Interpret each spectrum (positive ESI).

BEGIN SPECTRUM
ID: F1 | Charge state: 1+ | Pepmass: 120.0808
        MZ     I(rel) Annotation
  120.0808       1000 C8H10N+ precursor
  103.0542        368 C8H7+ (NH3 lost)
   97.0076        266
   93.0699         98 C7H9+ (HCN lost)
   78.9972         45
   91.0542         37 C7H7+ (CH3N lost)
   84.9597         28
  102.0129         26
   95.0491         19
END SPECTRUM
The ion is C8H10N+. Eluted at 3.5 min.

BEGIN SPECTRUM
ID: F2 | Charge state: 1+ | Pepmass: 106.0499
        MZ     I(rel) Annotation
   88.0394       1000 C3H6NO2+ (H2O lost)
  106.0499        258 C3H8NO3+ precursor
   97.0077        113
   70.0291        110 C3H4NO+ (2 H2O lost)
END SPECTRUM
C3H8NO3+; most likely C3H7NO3 as [M+H]+. No structure assigned. Eluted at 3.2 min.
Chance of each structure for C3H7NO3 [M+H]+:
  SERINE, NC(CO)C(=O)O 14%
  3,3-dihydroxypropanamide, NC(=O)CC(O)O 5%
  other 81%

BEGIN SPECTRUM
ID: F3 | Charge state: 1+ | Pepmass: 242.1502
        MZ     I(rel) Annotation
   88.0394       1000 C3H6NO2+
   83.0605        378  C4H7N2+
  242.1500        193 C11H20N3O3+ precursor
  196.1448         70 C10H18N3O+ (CH2O2 lost)
  155.0105         65
END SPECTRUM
Ion formula probably C11H20N3O3+. Another ion of the same compound would help confirm this. Eluted at 3.1 min.

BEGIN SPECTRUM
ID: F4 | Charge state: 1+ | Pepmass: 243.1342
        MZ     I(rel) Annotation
   86.0965       1000  C5H12N+
   84.0445        828  C4H6NO+
  132.1019        525 C6H14NO2+
  197.1283        473 C10H17N2O2+ (CH2O2 lost)
  243.1334        117 C11H19N2O4+ precursor
  132.0650         89 C5H10NO3+
  129.0659         78 C5H9N2O2+
  141.0660         64 C6H9N2O2+
END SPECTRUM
The ion is C11H19N2O4+. Class: Carboxylic acids and derivatives. Eluted at 3.6 min.

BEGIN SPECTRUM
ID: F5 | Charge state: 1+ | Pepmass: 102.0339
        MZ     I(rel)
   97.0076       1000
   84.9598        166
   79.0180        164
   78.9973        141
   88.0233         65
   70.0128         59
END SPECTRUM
No annotation. Eluted at 3.5 min.

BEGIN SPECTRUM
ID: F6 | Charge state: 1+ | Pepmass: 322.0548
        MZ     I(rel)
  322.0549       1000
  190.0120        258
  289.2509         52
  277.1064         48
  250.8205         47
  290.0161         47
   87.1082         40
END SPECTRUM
Unknown. Eluted at 3.5 min.

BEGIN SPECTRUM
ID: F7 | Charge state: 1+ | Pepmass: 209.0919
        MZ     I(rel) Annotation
   94.0652       1000   C6H8N+
  203.9383        850
  146.0599        826 C9H8NO+ (CH5NO2 lost)
  136.0757        423 C8H10NO+ (C2H3NO2 lost)
  192.0653        420 C10H10NO3+ (NH3 lost)
  185.9276        366
  174.0547        334 C10H8NO2+ (H2O + NH3 lost)
  118.0649        284 C8H8N+ (C2H5NO3 lost)
  120.0447        275 C7H6NO+ (C3H7NO2 lost)
  150.0546        222 C8H8NO2+ (C2H5NO lost)
END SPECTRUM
Kynurenine, Nc1ccccc1C(=O)CC(N)C(=O)O; C10H12N2O3, [M+H]+. No standard was run. Class: Organooxygen compounds. Eluted at 3.6 min.
Chance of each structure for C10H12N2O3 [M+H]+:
  Kynurenine, Nc1ccccc1C(=O)CC(N)C(=O)O 96%
  other 4%

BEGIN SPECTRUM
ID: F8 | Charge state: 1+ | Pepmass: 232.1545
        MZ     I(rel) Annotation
   85.0285       1000  C4H5O2+
  232.1544        297 C11H22NO4+ precursor
  173.0809        118 C8H13O4+ (C3H9N lost)
END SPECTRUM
The ion is C11H22NO4+. Eluted at 3.5 min.

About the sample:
The study covers: Penicillium, Ampelomyces
MS platform: Q Exactive
Sample: method: Q Exactive, Scherzo column; material: fungal mycelium culture extract; time: 1 week
Title: Fungal symbiont annotation validation
Repository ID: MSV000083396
